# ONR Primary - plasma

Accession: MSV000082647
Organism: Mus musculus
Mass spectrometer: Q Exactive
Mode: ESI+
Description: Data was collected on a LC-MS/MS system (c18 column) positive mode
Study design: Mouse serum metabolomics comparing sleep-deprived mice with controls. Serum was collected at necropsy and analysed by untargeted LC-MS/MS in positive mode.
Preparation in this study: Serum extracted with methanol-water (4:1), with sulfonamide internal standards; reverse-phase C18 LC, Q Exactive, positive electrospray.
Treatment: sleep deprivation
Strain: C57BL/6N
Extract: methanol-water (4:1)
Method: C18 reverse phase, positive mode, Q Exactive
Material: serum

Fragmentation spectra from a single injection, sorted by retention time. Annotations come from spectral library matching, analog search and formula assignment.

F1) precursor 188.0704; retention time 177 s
64.9277 (0.042)
83.0855 (0.032)
88.0216 (0.080)
88.9527 (0.099)
105.9541 (0.033)
105.9629 (0.036)
114.0552 (0.046)
118.0651 (0.320) [C8H8N+ loss of C3H2O2]
123.9643 (0.664)
142.1587 (0.030)
144.0809 (0.187) [C10H10N+ loss of CO2]
145.0518 (0.033)
146.0600 (1.000) [C9H8NO+ loss of C2H2O]
146.9805 (0.319)
164.9829 (0.156)
165.9821 (0.042)
170.0605 (0.220) [C11H8NO+ loss of H2O]
188.0706 (0.457) [C11H10NO2+ (precursor)]
Interpretation: The ion is C11H10NO2+.

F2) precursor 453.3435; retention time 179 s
83.0857 (0.042) [C6H11+]
100.1121 (0.447) [C6H14N+]
111.0441 (0.027) [C6H7O2+]
127.0865 (0.022) [C6H11N2O+]
128.0706 (0.042) [C6H10NO2+]
139.0866 (0.051) [C7H11N2O+]
140.0705 (0.021) [C7H10NO2+]
182.1540 (0.121) [C11H20NO+]
209.1649 (0.379) [C12H21N2O+]
210.1490 (0.343) [C12H20NO2+]
226.1915 (0.128) [C12H24N3O+]
227.1755 (0.022) [C12H23N2O2+]
228.1593 (0.026) [C12H22NO3+]
326.2801 (0.057) [C18H36N3O2+]
336.2277 (0.090) [C18H30N3O3+]
435.3329 (0.348) [C24H43N4O3+ loss of H2O]
436.3356 (0.035)
453.3435 (1.000) [C24H45N4O4+ (precursor)]
Interpretation: The ion is C24H45N4O4+.

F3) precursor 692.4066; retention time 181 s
69.0338 (0.032)
73.0288 (0.062) [C3H5O2+]
81.0336 (0.064) [C5H5O+]
83.0495 (0.063) [C5H7O+]
87.0441 (0.232) [C4H7O2+]
89.0598 (1.000) [C4H9O2+]
99.0441 (0.239) [C5H7O2+]
111.0441 (0.116) [C6H7O2+]
113.0596 (0.022)
129.0546 (0.086) [C6H9O3+]
130.0863 (0.060)
131.0704 (0.020)
133.0859 (0.686) [C6H13O3+]
155.0704 (0.131) [C8H11O3+]
173.0804 (0.069) [C8H13O4+]
175.0963 (0.028)
177.1124 (0.162) [C8H17O4+]
217.1063 (0.029)
Interpretation: Likely formula C30H58O16 ([M+NH4]+, ion C30H62NO16+).

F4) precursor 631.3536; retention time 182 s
69.0338 (0.155) [C4H5O+]
73.0286 (0.062) [C3H5O2+]
83.0493 (0.063) [C5H7O+]
87.0441 (0.369) [C4H7O2+]
89.0598 (1.000) [C4H9O2+]
95.0491 (0.040)
99.0441 (0.276) [C5H7O2+]
111.0441 (0.146) [C6H7O2+]
125.0598 (0.070) [C7H9O2+]
129.0545 (0.027)
130.0862 (0.022)
131.0705 (0.065) [C6H11O3+]
133.0859 (0.492) [C6H13O3+]
137.0598 (0.026)
155.0703 (0.178) [C8H11O3+]
173.0811 (0.065) [C8H13O4+]
177.1119 (0.082) [C8H17O4+]
195.1228 (0.022)
Interpretation: The ion is C28H55O15+.

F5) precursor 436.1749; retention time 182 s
85.0107 (0.185) [C4H5S+]
89.0597 (0.204) [C4H9O2+]
101.0418 (0.048) [C5H9S+]
105.0005 (1.000) [C3H5O2S+]
113.0055 (0.039)
116.0164 (0.042) [C4H6NOS+]
129.0658 (0.140) [C5H9N2O2+]
130.0322 (0.210) [C5H8NOS+]
133.0855 (0.057) [C6H13O3+]
143.0525 (0.125) [C7H11OS+]
144.0116 (0.078) [C5H6NO2S+]
161.0631 (0.680) [C7H13O2S+]
174.1857 (0.045) [C10H24NO+]
204.1053 (0.427) [C9H18NO2S+]
216.0325 (0.180) [C8H10NO4S+]
290.1055 (0.322) [C12H20NO5S+]
307.1321 (0.214) [C12H23N2O5S+]
361.1417 (0.216) [C15H25N2O6S+ loss of C2H5NO2]
Interpretation: Likely formula C17H29N3O8S ([M+H]+, ion C17H30N3O8S+).
Candidates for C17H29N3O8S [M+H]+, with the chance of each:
  0.22 CCCCOC(=O)CCSCC(NC(=O)CCC(N)C(=O)O)C(=O)NCC(=O)O (in silico)
  0.78 other

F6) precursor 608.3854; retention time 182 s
73.0651 (0.021) [C4H9O+]
87.0441 (0.132) [C4H7O2+]
89.0597 (1.000) [C4H9O2+]
131.0704 (0.043)
133.0859 (0.564) [C6H13O3+]
175.0964 (0.021)
177.1121 (0.142) [C8H17O4+]
Interpretation: Formula C26H54O14, ion [M+NH4]+. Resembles HO-PEG13-OH (OCCOCCOCCOCCOCCOCCOCCOCCOCCOCCOCCOCCOCCO) but not peak for peak; possibly an isomer.

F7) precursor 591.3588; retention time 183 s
87.0441 (0.144) [C4H7O2+]
89.0597 (1.000) [C4H9O2+]
130.0865 (0.043)
131.0703 (0.030) [C6H11O3+]
133.0859 (0.500) [C6H13O3+]
177.1123 (0.095) [C8H17O4+]
Interpretation: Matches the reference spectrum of HO-PEG13-OH. Formula C26H54O14, ion [M+H]+, structure OCCOCCOCCOCCOCCOCCOCCOCCOCCOCCOCCOCCOCCO.

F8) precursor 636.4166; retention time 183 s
73.0650 (0.026)
87.0442 (0.118) [C4H7O2+]
89.0598 (1.000) [C4H9O2+]
130.0867 (0.028)
131.0706 (0.053) [C6H11O3+]
133.0859 (0.582) [C6H13O3+]
177.1123 (0.208) [C8H17O4+]
591.3603 (0.022)
Interpretation: Likely formula C28H58O14 ([M+NH4]+, ion C28H62NO14+). Likely class: Organooxygen compounds.
Candidates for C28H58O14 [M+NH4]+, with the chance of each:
  0.19 CCOCCOCCOCCOCCOCCOCCOCCOCCOCCOCCOCCOCCOCCO
  0.13 OCCOCCOCCOCCOCCOCCOCCCCOCCOCCOCCOCCOCCOCCO (in silico)
  0.68 other

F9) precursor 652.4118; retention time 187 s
87.0442 (0.146) [C4H7O2+]
89.0598 (1.000) [C4H9O2+]
130.0862 (0.023)
131.0703 (0.040) [C6H11O3+]
133.0859 (0.546) [C6H13O3+]
175.0966 (0.022) [C8H15O4+]
177.1122 (0.130) [C8H17O4+]
Interpretation: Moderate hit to HO-PEG14-OH, C(COCCOCCOCCOCCOCCOCCOCCO)OCCOCCOCCOCCOCCOCCO; C28H58O15 as [M+NH4]+. The formula is firmer than the structure.

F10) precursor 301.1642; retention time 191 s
57.0340 (0.166) [C3H5O+]
67.0546 (0.572) [C5H7+]
69.0339 (0.625) [C4H5O+]
71.0494 (0.105) [C4H7O+]
81.0337 (0.427) [C5H5O+]
83.0493 (0.403) [C5H7O+]
85.0284 (0.123) [C4H5O2+]
97.0285 (0.110) [C5H5O2+]
99.0443 (0.162) [C5H7O2+]
109.1012 (1.000) [C8H13+]
111.0440 (0.403) [C6H7O2+]
129.0546 (0.937) [C6H9O3+]
137.0960 (0.115) [C9H13O+]
139.1117 (0.247) [C9H15O+]
155.1073 (0.174) [C9H15O2+]
173.1173 (0.408) [C9H17O3+]
283.1534 (0.118) [C15H23O5+ loss of H2O]
301.1637 (0.285) [C15H25O6+ (precursor)]
Interpretation: The ion is C15H25O6+.

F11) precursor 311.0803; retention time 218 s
68.0498 (0.060)
92.0494 (0.065) [C6H6N+]
108.0443 (0.409) [C6H6NO+]
127.0501 (0.029) [C5H7N2O2+]
154.0612 (0.035) [C6H8N3O2+]
155.0688 (0.051)
156.0114 (0.704) [C6H6NO2S+]
156.0768 (0.814) [C6H10N3O2+]
157.0149 (0.018)
157.0806 (0.019)
173.0585 (0.039)
218.0231 (0.127) [C6H8N3O4S+ loss of C6H7N]
230.0796 (0.030)
245.1032 (0.202) [C12H13N4O2+ loss of H2O2S]
311.0803 (1.000) [C12H15N4O4S+ (precursor)]
Interpretation: [M+H]+, C12H14N4O4S, COc1cc(NS(=O)(=O)c2ccc(N)cc2)nc(OC)n1, Sulfadimethoxine [level 2] Could also be Sulfadoxine (COc1ncnc(NS(=O)(=O)c2ccc(N)cc2)c1OC).

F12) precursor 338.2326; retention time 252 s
84.9598 (0.072)
288.1950 (0.111) [C18H26NO2+ loss of CH6O2]
297.1386 (0.024)
320.2218 (1.000) [C19H30NO3+ loss of H2O]
321.2238 (0.103)
338.2327 (0.086) [C19H32NO4+ (precursor)]
Interpretation: Likely formula C19H31NO4 ([M+H]+, ion C19H32NO4+).
Candidates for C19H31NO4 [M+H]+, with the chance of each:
  0.48 CCCCCC(O)C=Cc1ocnc1CCCCCCC(=O)OC
  0.03 COC1CCC2CC3N(C)CCC4(C(C)C(=O)CCC34O)C2C1O
  0.49 other

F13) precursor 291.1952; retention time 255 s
67.0546 (0.144) [C5H7+]
71.0860 (0.666) [C5H11+]
81.0703 (0.360) [C6H9+]
91.0542 (0.112) [C7H7+]
93.0701 (0.163) [C7H9+]
95.0856 (0.140) [C7H11+]
99.0806 (0.215) [C6H11O+]
103.8729 (0.116)
109.0649 (0.128) [C7H9O+]
157.1021 (0.124) [C12H13+]
175.1118 (0.189) [C12H15O+]
177.0906 (0.185) [C11H13O2+]
226.9217 (0.118)
250.9708 (0.114)
255.1747 (0.168) [C18H23O+ loss of 2 H2O]
269.0565 (0.197)
273.1846 (0.452) [C18H25O2+ loss of H2O]
291.1953 (1.000) [C18H27O3+ (precursor)]
Interpretation: Best ion formula, uncertain: C18H27O3+.

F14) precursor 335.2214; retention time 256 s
69.0701 (0.400) [C5H9+]
71.0859 (1.000) [C5H11+]
91.0544 (0.388) [C7H7+]
93.0697 (0.285) [C7H9+]
99.0805 (0.689) [C6H11O+]
105.0696 (0.268) [C8H9+]
117.0699 (0.587) [C9H9+]
119.0853 (0.262) [C9H11+]
139.1116 (0.574) [C9H15O+]
143.0857 (0.271) [C11H11+]
157.1013 (0.342) [C12H13+]
161.0962 (0.428) [C11H13O+]
185.0968 (0.254)
201.1275 (0.269) [C14H17O+]
203.1067 (0.241) [C13H15O2+]
299.2002 (0.416) [C20H27O2+ loss of 2 H2O]
317.2122 (0.303) [C20H29O3+ loss of H2O]
335.2214 (0.620) [C20H31O4+ (precursor)]
Interpretation: The ion is C20H31O4+.

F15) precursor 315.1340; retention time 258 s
69.0338 (0.156) [C4H5O+]
81.0702 (0.122) [C6H9+]
83.0493 (0.046) [C5H7O+]
84.9599 (0.089)
85.0287 (0.379) [C4H5O2+]
94.0322 (0.058)
129.0549 (0.044) [C6H9O3+]
133.1013 (0.049) [C10H13+]
152.0701 (0.048) [C8H10NO2+]
227.1179 (0.774) [C14H15N2O+ loss of C3H4O3]
240.0896 (0.576) [C14H12N2O2+•]
253.1347 (0.161) [C16H17N2O+ loss of CH2O3]
255.1125 (1.000) [C15H15N2O2+ loss of C2H4O2]
256.1153 (0.056)
269.1287 (0.518) [C16H17N2O2+ loss of CH2O2]
287.1391 (0.391) [C16H19N2O3+ loss of CO]
297.1233 (0.677) [C17H17N2O3+ loss of H2O]
315.1321 (0.143) [C17H19N2O4+ (precursor)]
Interpretation: Likely formula C17H18N2O4 ([M+H]+, ion C17H19N2O4+).

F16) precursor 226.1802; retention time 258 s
55.0547 (0.104) [C4H7+]
67.0546 (0.116) [C5H7+]
69.0702 (0.135) [C5H9+]
81.0700 (0.339) [C6H9+]
83.0856 (0.333) [C6H11+]
93.0699 (0.139) [C7H9+]
95.0855 (0.312) [C7H11+]
97.1012 (0.219) [C7H13+]
107.0855 (0.250) [C8H11+]
111.0804 (0.096) [C7H11O+]
121.1011 (0.206) [C9H13+]
124.1120 (0.113) [C8H14N+]
163.1481 (0.383) [C12H19+ loss of CH5NO2]
173.1324 (0.116)
180.1746 (0.900) [C12H22N+ loss of CH2O2]
181.1586 (0.126) [C12H21O+ loss of CH3NO]
198.1851 (0.102)
226.1802 (1.000) [C13H24NO2+ (precursor)]
Interpretation: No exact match. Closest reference: FA 13:1;O2 ([M+H-H2O]+ 227.1642), shifted by -0.9840 (+HN -O). That gives C13H24NO2+. Likely change: O replaced by NH (such as acid to amide). The formula is firmer than the structure.

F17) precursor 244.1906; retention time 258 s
58.0656 (0.047) [C3H8N+]
69.0702 (0.035)
81.0701 (0.105) [C6H9+]
83.0856 (0.080) [C6H11+]
93.0699 (0.045) [C7H9+]
95.0855 (0.080) [C7H11+]
97.1012 (0.062) [C7H13+]
102.0548 (0.037)
107.0858 (0.071) [C8H11+]
121.1012 (0.067) [C9H13+]
163.1481 (0.165) [C12H19+ loss of CH7NO3]
173.1327 (0.046) [C13H17+ loss of H9NO3]
180.1747 (0.294) [C12H22N+ loss of CH2O2 + H2O]
181.1590 (0.069) [C12H21O+ loss of CH5NO2]
198.1852 (0.064) [C12H24NO+ loss of CH2O2]
208.1694 (0.064) [C13H22NO+ loss of 2 H2O]
226.1803 (1.000) [C13H24NO2+ loss of H2O]
227.1838 (0.060)
Interpretation: Likely formula C13H25NO3 ([M+H]+, ion C13H26NO3+). Likely class: Fatty Acyls.
Candidates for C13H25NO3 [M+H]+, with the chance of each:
  0.21 13-amino-13-oxotridecanoic acid, NC(=O)CCCCCCCCCCCC(=O)O (in silico)
  0.79 other

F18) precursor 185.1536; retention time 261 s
67.0546 (0.637) [C5H7+]
69.0702 (0.143) [C5H9+]
71.0495 (0.288) [C4H7O+]
81.0700 (0.250) [C6H9+]
83.0856 (0.135) [C6H11+]
84.9598 (0.461)
85.0649 (0.279) [C5H9O+]
93.0699 (0.331) [C7H9+ loss of C4H12O2]
97.1012 (0.090) [C7H13+ loss of C4H8O2]
107.0855 (0.339) [C8H11+ loss of C3H10O2]
109.1012 (1.000) [C8H13+ loss of C3H8O2]
121.1011 (0.191) [C9H13+ loss of C2H8O2]
121.9661 (0.566)
123.1168 (0.085) [C9H15+ loss of C2H6O2]
143.9191 (0.148)
144.9822 (0.273)
149.1325 (0.363) [C11H17+ loss of 2 H2O]
185.1536 (0.525) [C11H21O2+ (precursor)]
Interpretation: The ion is C11H21O2+.
Candidates, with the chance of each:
  0.11 undecane-2,10-dione, CC(=O)CCCCCCCC(C)=O as [M+H]+
  0.04 4,6-dihydroxy-9-methyldecan-2-one, CC(=O)CC(O)CC(O)CCC(C)C as [M+H-H2O]+
  0.85 other

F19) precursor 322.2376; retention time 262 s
149.1198 (0.039)
272.2006 (0.120) [C18H26NO+ loss of CH6O2]
304.2266 (1.000) [C19H30NO2+ loss of H2O]
305.2296 (0.082)
322.2375 (0.285) [C19H32NO3+ (precursor)]
Interpretation: Likely formula C19H31NO3 ([M+H]+, ion C19H32NO3+).

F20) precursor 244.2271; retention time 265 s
57.0703 (0.028)
58.0657 (0.102) [C3H8N+]
62.9822 (0.041)
81.0705 (0.022)
86.0602 (0.085) [C4H8NO+]
100.0757 (0.125) [C5H10NO+]
140.1434 (0.027)
203.1061 (0.090)
226.2165 (1.000) [C14H28NO+ loss of H2O]
227.2205 (0.042)
244.2272 (0.398) [C14H30NO2+ (precursor)]
Interpretation: Likely formula C14H29NO2 ([M+H]+, ion C14H30NO2+).
